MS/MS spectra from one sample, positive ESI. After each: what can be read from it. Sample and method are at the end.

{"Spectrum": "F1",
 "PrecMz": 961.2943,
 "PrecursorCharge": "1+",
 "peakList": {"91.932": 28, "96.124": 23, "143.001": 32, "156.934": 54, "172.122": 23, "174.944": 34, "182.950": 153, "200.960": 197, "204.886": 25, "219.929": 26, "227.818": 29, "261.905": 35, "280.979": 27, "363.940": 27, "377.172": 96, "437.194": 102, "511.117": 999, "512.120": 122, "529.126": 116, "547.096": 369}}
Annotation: Not annotated. Elutes at 2.2 min.

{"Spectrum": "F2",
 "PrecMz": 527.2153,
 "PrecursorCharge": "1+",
 "peakList": {"55.055": 10, "57.071": [61, "C4H9+"], "59.061": 220, "60.065": 23, "71.050": [126, "C4H7O+"], "83.050": [344, "C5H7O+"], "101.060": [70, "C5H9O2+"], "113.000": 17, "113.071": 17, "113.108": 13, "114.103": 42, "119.086": [81, "C9H11+"], "127.016": [999, "C2H8O4P+"], "135.081": 14, "147.081": 13, "179.047": [116, "C6H12O4P+"], "189.031": [562, "C7H10O4P+"], "190.034": 11, "197.058": [73, "C6H14O5P+"], "227.046": 18, "227.068": [608, "C7H16O6P+"], "228.071": 26, "241.063": [162, "C11H14O4P+"], "242.066": 13, "245.094": [292, "C11H18O4P+"], "246.096": 11, "301.158": 12, "371.198": 11, "401.209": [372, "C20H34O6P+ (loss of C2H7O4P)"], "402.213": 57, "466.185": 14, "487.163": 16, "527.217": [536, "precursor"]}}
Annotation: Likely formula C22H40O10P2 ([M+H]+, ion C22H41O10P2+). Confidence 0.91. Elutes at 2.2 min.
Structure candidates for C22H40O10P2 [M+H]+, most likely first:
COP(=O)(OC)OCC(CO)(CO)COP(=O)(OC)Oc1ccc(C(C)(C)C)cc1C(C)(C)C (in silico) (13%)
COP(=O)(OC)OCC(CO)(CO)COP(=O)(OC)Oc1c(C(C)(C)C)cccc1C(C)(C)C (in silico) (4%)
something else (83%)

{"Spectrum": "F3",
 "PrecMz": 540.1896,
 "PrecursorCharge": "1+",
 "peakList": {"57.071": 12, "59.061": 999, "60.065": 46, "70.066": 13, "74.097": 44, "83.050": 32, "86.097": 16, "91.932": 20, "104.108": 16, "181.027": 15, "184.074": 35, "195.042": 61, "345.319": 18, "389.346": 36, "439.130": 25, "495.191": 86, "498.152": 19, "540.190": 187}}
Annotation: No confident match or formula. Elutes at 2.2 min.

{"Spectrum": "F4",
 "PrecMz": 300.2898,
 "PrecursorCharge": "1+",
 "peakList": {"57.071": [24, "C4H9+"], "59.061": 5, "69.034": [10, "C4H5O+"], "70.066": [22, "C4H8N+"], "71.086": [10, "C5H11+"], "88.076": [22, "C4H10NO+"], "89.060": 13, "91.930": 29, "98.976": 6, "106.066": 33, "107.086": [8, "C8H11+ (loss of C10H27NO2)"], "114.092": [56, "C6H12NO+ (loss of C12H26O)"], "118.126": 5, "132.102": [170, "C6H14NO2+ (loss of C12H24)"], "135.081": 10, "198.772": 6, "236.915": 7, "254.924": 19, "256.263": [8, "C16H34NO+ (loss of C2H4O)"], "300.290": [999, "precursor"]}}
Annotation: Ion formula C18H38NO2+; adduct and structure open. Possibly formed in the source. Confidence 1.00. Elutes at 2.2 min.

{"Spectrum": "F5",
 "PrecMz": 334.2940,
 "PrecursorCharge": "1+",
 "peakList": {"56.050": [14, "C3H6N+"], "57.071": 7, "58.066": [38, "C3H8N+"], "71.086": 10, "74.061": [38, "C3H8NO+"], "80.949": 9, "82.946": 7, "86.060": [34, "C4H8NO+"], "88.076": [132, "C4H10NO+"], "91.930": 33, "91.936": 8, "104.071": [31, "C4H10NO2+"], "118.087": 9, "132.102": [46, "C6H14NO2+"], "151.861": 6, "162.113": [13, "C7H16NO3+ (loss of C11H24O)"], "166.107": [31, "C6H16NO4+ (loss of C12H24)"], "242.248": [307, "C15H32NO+ (loss of C3H8O3)"], "243.252": 13, "254.249": 7, "260.113": 6, "268.944": 7, "286.274": [108, "C17H36NO2+ (loss of CH4O2)"], "287.277": 7, "316.284": 10, "334.295": [999, "precursor"]}}
Annotation: Likely formula C18H39NO4 ([M+H]+, ion C18H40NO4+). Likely class: Organonitrogen compounds. Confidence 0.94. Elutes at 2.4 min.
Structure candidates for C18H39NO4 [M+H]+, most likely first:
CCCCCCCCCCCC[N+]([O-])(CCO)CCOCCO (in silico) (12%)
3-[2,3-dihydroxypropyl(dodecyl)amino]propane-1,2-diol, CCCCCCCCCCCCN(CC(O)CO)CC(O)CO (11%)
something else (77%)

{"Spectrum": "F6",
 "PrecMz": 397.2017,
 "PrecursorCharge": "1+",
 "peakList": {"59.061": 182, "69.034": 10, "91.055": 21, "91.930": 19, "107.086": [85, "C8H11+"], "119.086": [999, "C9H11+"], "120.089": 47, "129.055": 18, "133.065": [48, "C9H9O+"], "135.081": [108, "C9H11O+"], "207.102": 12, "263.128": 10}}
Annotation: Ion formula C24H29O5+; adduct and structure open. Confidence 0.96. Elutes at 2.5 min.
Structure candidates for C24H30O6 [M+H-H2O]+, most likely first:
Dimethyldibenzylidene sorbitol, Cc1ccc(C2OC3COC(c4ccc(C)c(C)c4)OC3C(C(O)CO)O2)cc1C (21%)
Cc1ccc(C)c(C2OC3COC(c4cc(C)ccc4C)OC3C(C(O)CO)O2)c1 (7%)
something else (72%)

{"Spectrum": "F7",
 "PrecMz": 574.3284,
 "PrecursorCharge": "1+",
 "peakList": {"59.061": 40, "60.082": [54, "C3H10N+"], "86.097": [252, "C5H12N+"], "91.932": 27, "104.108": [667, "C5H14NO+"], "105.111": 13, "125.000": 115, "184.074": 999, "185.077": 25, "556.315": 27, "574.327": [399, "precursor"]}}
Annotation: Ion formula C26H54ClNO8P+; adduct and structure open. Confidence 0.90. Elutes at 2.5 min.
Structure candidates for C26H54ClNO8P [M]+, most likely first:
CCCCCCCCC(O)C(Cl)CCCCCCCC(=O)OC(CO)CO[P+]([O-])(O)OCC[N+](C)(C)C (14%)
something else (86%)

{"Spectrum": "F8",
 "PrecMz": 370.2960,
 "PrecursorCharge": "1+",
 "peakList": {"57.071": [41, "C4H9+"], "59.058": 23, "59.061": 149, "60.082": [109, "C3H10N+"], "60.959": 23, "67.055": 23, "71.046": 27, "71.086": 33, "85.029": [999, "C4H5O2+"], "91.932": 114, "98.944": 25, "121.101": 34, "129.055": 37, "147.066": 38, "175.016": 141, "231.078": 35, "259.072": 32, "272.164": 25, "315.135": 202, "370.296": [480, "precursor"]}}
Annotation: Ion formula C21H40NO4+; adduct and structure open. Likely class: Fatty Acyls. Confidence 0.97. Elutes at 2.6 min.

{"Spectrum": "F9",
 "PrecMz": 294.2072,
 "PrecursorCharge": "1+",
 "peakList": {"57.071": [166, "C4H9+"], "59.061": 16, "80.949": 17, "91.931": 52, "161.096": [373, "C11H13O+ (loss of C6H15NO2)"], "162.100": 19, "165.055": [150, "C9H9O3+ (loss of C8H19N)"], "166.974": 15, "175.113": [94, "C12H15O+ (loss of C5H13NO2)"], "179.106": [93, "C11H15O2+ (loss of C6H13NO)"], "190.902": 12, "203.107": 309, "204.110": 19, "206.762": 13, "221.117": [999, "C13H17O3+ (loss of C4H11N)"], "221.140": 24, "222.121": 77, "277.182": 30, "277.217": 13, "294.206": [16, "precursor"]}}
Annotation: Ion formula C17H28NO3+; adduct and structure open. Likely class: Benzene and substituted derivatives. Confidence 1.00. Elutes at 2.6 min.

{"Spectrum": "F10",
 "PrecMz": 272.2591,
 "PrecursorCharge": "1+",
 "peakList": {"57.071": 22, "58.066": 14, "70.066": 21, "71.086": 20, "72.082": 12, "86.061": [95, "C4H8NO+ (loss of C12H26O)"], "100.076": [197, "C5H10NO+ (loss of C11H24O)"], "104.071": 10, "118.087": 24, "254.248": [999, "C16H32NO+ (loss of H2O)"], "255.251": 82, "272.259": [385, "precursor"]}}
Annotation: Likely formula C16H33NO2 ([M+H]+, ion C16H34NO2+). Confidence 0.81. Elutes at 2.8 min.
Structure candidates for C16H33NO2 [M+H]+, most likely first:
CCCCCCCCCCCCN1CCOC(O)C1 (in silico) (11%)
something else (89%)

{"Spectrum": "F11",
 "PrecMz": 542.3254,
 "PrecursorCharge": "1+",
 "peakList": {"57.071": 34, "59.061": 111, "60.082": [79, "C3H10N+"], "61.054": 14, "71.074": 19, "71.086": 25, "73.030": 15, "73.060": 13, "85.102": 19, "86.097": [278, "C5H12N+"], "91.930": 78, "101.060": 19, "102.056": 18, "103.936": 15, "104.108": [731, "C5H14NO+"], "111.045": 21, "125.000": [134, "C2H6O4P+"], "184.074": [999, "C5H15NO4P+"], "187.975": 15, "220.276": 15, "332.810": 24, "349.891": 18, "497.012": 18, "524.319": [67, "C28H47NO6P+ (loss of H2O)"], "525.181": 94, "533.825": 17, "542.325": [449, "precursor"]}}
Annotation: Fragments are those of a lysophosphatidylcholine. Mass fits LPC 20:5, C28H48NO7P, as [M+H]+. The chain is known only by its carbons and double bonds. Elutes at 2.8 min.

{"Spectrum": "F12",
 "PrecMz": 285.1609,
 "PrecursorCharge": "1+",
 "peakList": {"57.071": [198, "C4H9+"], "59.061": 20, "91.055": 15, "91.932": 60, "95.050": 153, "147.117": [71, "C11H15+ (loss of C4H11O3P)"], "172.015": 12, "173.036": [999, "C7H10O3P+ (loss of C8H16)"], "174.040": 42, "229.099": [628, "C11H18O3P+ (loss of C4H8)"], "230.102": 44, "285.164": [36, "precursor"]}}
Annotation: Likely formula C15H25O3P ([M+H]+, ion C15H26O3P+). Likely class: Benzene and substituted derivatives. Confidence 0.98. Elutes at 2.9 min.
Structure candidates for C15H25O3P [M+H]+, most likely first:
(2,4-ditert-butylphenoxy)-methylphosphinic acid, CC(C)(C)c1ccc(OP(C)(=O)O)c(C(C)(C)C)c1 (32%)
(2,4-ditert-butylphenyl) methyl hydrogen phosphite, COP(O)Oc1ccc(C(C)(C)C)cc1C(C)(C)C (18%)
something else (50%)

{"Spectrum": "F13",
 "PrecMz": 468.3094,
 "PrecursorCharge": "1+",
 "peakList": {"52.035": 18, "60.082": [68, "C3H10N+"], "71.074": 14, "71.086": 16, "86.097": [240, "C5H12N+"], "104.108": [721, "C5H14NO+"], "105.111": 13, "125.000": [113, "C2H6O4P+"], "184.074": [999, "C5H15NO4P+"], "185.077": 22, "285.242": 35, "450.298": [62, "C22H45NO6P+ (loss of H2O)"], "468.309": [460, "precursor"]}}
Annotation: Level 3: LPC 14:0 | C22H46NO7P | [M+H]+. The spectrum gives chain length, not branching or attachment site. Elutes at 2.9 min.

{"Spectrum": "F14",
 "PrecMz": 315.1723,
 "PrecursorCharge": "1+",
 "peakList": {"57.071": [141, "C4H9+"], "91.055": 25, "91.934": 27, "127.016": [45, "C2H8O4P+ (loss of C14H20)"], "147.117": 34, "203.047": [999, "C8H12O4P+ (loss of C8H16)"], "204.050": 32, "259.109": [810, "C12H20O4P+ (loss of C4H8)"], "260.113": 60, "279.280": 26, "315.173": [103, "precursor"]}}
Annotation: Likely formula C16H27O4P ([M+H]+, ion C16H28O4P+). Likely class: Organic phosphoric acids and derivatives. Confidence 1.00. Elutes at 2.9 min.
Structure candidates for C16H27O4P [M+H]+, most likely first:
COP(=O)(OC)Oc1ccc(C(C)(C)C)cc1C(C)(C)C (in silico) (19%)
something else (81%)

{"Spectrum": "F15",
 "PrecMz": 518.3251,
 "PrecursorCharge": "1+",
 "peakList": {"59.061": 128, "60.082": [86, "C3H10N+"], "71.074": 23, "82.885": 19, "86.097": [322, "C5H12N+"], "88.021": 19, "91.932": 113, "102.128": [116, "C6H16N+"], "104.108": [783, "C5H14NO+"], "125.000": [137, "C2H6O4P+"], "179.058": 20, "180.143": 25, "184.074": [999, "C5H15NO4P+"], "197.911": 22, "228.799": 20, "461.184": 28, "500.315": [43, "C26H47NO6P+ (loss of H2O)"], "518.325": [519, "precursor"]}}
Annotation: lysophosphatidylcholine; LPC 18:3; C26H48NO7P; [M+H]+. Elutes at 3.0 min.

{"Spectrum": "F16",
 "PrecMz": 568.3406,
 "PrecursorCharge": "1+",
 "peakList": {"59.061": 12, "60.082": [71, "C3H10N+"], "71.074": 20, "86.097": [261, "C5H12N+"], "91.931": 14, "104.108": [505, "C5H14NO+"], "105.111": 15, "125.000": [141, "C2H6O4P+"], "184.074": [999, "C5H15NO4P+"], "185.078": 28, "550.329": 37, "568.340": [296, "precursor"]}}
Annotation: lysophosphatidylcholine; LPC 22:6; C30H50NO7P; [M+H]+. Elutes at 3.0 min.

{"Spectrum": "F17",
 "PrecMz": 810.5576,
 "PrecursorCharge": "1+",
 "peakList": {"57.071": [110, "C4H9+"], "69.070": 14, "71.086": [348, "C5H11+"], "73.066": 30, "85.102": [181, "C6H13+"], "87.045": [297, "C4H7O2+"], "89.060": [999, "C4H9O2+"], "90.063": 19, "91.055": [48, "C7H7+"], "91.933": 111, "93.070": [65, "C7H9+"], "107.050": 17, "117.092": 17, "121.065": [145, "C8H9O+"], "131.071": [73, "C6H11O3+"], "133.086": [448, "C6H13O3+"], "135.080": [41, "C9H11O+"], "147.081": [122, "C10H11O+"], "149.096": 29, "163.112": 19, "164.084": 15, "165.091": [55, "C10H13O2+"], "175.097": 18, "177.112": [139, "C8H17O4+"], "219.123": 14, "221.138": 25, "247.206": [199, "C17H27O+"], "291.232": [184, "C19H31O2+"], "292.236": 27, "309.190": 23, "335.259": 16, "353.216": 14, "652.543": 19, "749.689": 14, "793.529": [133, "C41H77O14+ (loss of NH3)"], "810.559": [371, "precursor"]}}
Annotation: Likely formula C41H76O14 ([M+NH4]+, ion C41H80NO14+). Confidence 0.94. Elutes at 3.0 min.
Structure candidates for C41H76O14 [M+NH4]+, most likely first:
CCCCCCCCCc1ccc(OCCOCCOCCOCCOCCOCCOCCOCCOCCOCCOCCOCCOCCO)cc1 (46%)
CCCCCCC(C)(C)c1ccc(OCCOCCOCCOCCOCCOCCOCCOCCOCCOCCOCCOCCOCCO)cc1 (7%)
CCC(C)CCC(CC)c1ccc(OCCOCCOCCOCCOCCOCCOCCOCCOCCOCCOCCOCCOCCO)cc1 (5%)
CCCCCC(C)(CC)c1ccc(OCCOCCOCCOCCOCCOCCOCCOCCOCCOCCOCCOCCOCCO)cc1 (4%)
something else (38%)

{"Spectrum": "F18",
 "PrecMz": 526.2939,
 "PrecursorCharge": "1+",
 "peakList": {"55.055": 23, "57.071": 24, "59.061": 55, "62.061": [237, "C2H8NO+"], "67.055": [250, "C5H7+"], "69.071": [49, "C5H9+"], "71.086": [47, "C5H11+"], "79.055": [207, "C6H7+"], "81.071": [162, "C6H9+"], "85.102": 26, "86.097": 58, "91.055": [247, "C7H7+"], "91.933": 45, "93.071": [244, "C7H9+"], "95.086": [105, "C7H11+"], "98.985": [68, "H4O4P+"], "105.071": [125, "C8H9+"], "107.086": [89, "C8H11+"], "109.102": 25, "117.070": [62, "C9H9+"], "119.086": [134, "C9H11+"], "129.055": 24, "129.070": 28, "131.086": [127, "C10H11+"], "133.101": [64, "C10H13+"], "143.086": 26, "145.101": [68, "C11H13+"], "147.117": 26, "157.101": 21, "159.117": 23, "216.063": 22, "354.279": 70, "385.274": 999, "386.279": 132, "508.283": [124, "C27H43NO6P+ (loss of H2O)"], "526.289": [172, "precursor"]}}
Annotation: Fragments are those of a lysophosphatidylethanolamine. Mass fits LPE 22:6, C27H44NO7P, as [M+H]+. Double-bond position and branching are not determined. Elutes at 3.1 min.

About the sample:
Species: Homo sapiens
Instrument: Q-Exactive
Preparation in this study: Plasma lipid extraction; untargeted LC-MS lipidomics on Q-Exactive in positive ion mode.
Sample: method: positive mode LC-MS, Q-Exactive; clinical group: early-stage lung cancer; material: plasma
Project: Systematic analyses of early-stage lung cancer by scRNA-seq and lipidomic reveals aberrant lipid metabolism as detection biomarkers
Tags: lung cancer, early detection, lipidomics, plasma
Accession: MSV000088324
